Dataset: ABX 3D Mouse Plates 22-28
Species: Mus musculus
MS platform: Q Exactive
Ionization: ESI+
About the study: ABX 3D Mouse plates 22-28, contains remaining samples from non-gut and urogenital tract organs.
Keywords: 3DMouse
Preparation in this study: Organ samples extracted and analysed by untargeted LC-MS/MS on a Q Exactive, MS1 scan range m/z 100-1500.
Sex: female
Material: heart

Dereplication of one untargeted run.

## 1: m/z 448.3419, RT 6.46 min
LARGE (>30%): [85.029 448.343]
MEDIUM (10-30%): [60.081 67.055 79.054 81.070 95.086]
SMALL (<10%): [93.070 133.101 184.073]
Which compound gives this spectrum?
C27H45NO4, seen as [M+H]+: CAR 20:4. Double-bond position and branching are not determined.
Assigned peaks: 60.081 C3H10N+; 67.055 C5H7+; 79.054 C6H7+; 81.070 C6H9+; 85.029 C4H5O2+; 93.070 C7H9+; 95.086 C7H11+; 133.101 C10H13+; 448.343 C27H46NO4+ precursor

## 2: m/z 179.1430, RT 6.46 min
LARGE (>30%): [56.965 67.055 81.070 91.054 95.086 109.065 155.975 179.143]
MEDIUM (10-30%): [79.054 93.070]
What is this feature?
Ion formula probably C12H19O+.
Assigned peaks: 67.055 C5H7+; 79.054 C6H7+; 81.070 C6H9+ (C6H10O lost); 91.054 C7H7+ (C5H12O lost); 93.070 C7H9+ (C5H10O lost); 95.086 C7H11+ (C5H8O lost); 109.065 C7H9O+ (C5H10 lost); 179.143 C12H19O+ precursor

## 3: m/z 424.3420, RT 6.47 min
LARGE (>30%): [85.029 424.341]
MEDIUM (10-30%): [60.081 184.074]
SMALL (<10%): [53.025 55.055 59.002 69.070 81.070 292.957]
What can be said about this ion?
The ion is C25H46NO4+.
Assigned peaks: 60.081 C3H10N+; 69.070 C5H9+; 81.070 C6H9+; 85.029 C4H5O2+; 184.074 C9H12O4+•; 424.341 C25H46NO4+ precursor

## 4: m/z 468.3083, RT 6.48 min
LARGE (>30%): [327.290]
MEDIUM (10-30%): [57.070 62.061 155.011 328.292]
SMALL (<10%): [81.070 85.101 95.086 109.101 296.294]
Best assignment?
Level 3: LPE 17:0 | C22H46NO7P | [M+H]+.
Assigned peaks: 57.070 C4H9+; 62.061 C2H8NO+; 85.101 C6H13+; 95.086 C7H11+; 109.101 C8H13+; 155.011 C3H8O5P+; 296.294 C19H38NO+; 327.290 C20H39O3+

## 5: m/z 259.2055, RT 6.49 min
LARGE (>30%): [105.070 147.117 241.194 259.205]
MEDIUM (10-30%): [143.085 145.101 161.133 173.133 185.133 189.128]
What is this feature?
The ion is C18H27O+.
Assigned peaks: 105.070 C8H9+; 143.085 C11H11+; 145.101 C11H13+; 147.117 C11H15+; 161.133 C12H17+ (C6H10O lost); 173.133 C13H17+ (C5H10O lost); 185.133 C14H17+ (C4H10O lost); 189.128 C13H17O+ (C5H10 lost); 241.194 C18H25+ (H2O lost); 259.205 C18H27O+ precursor
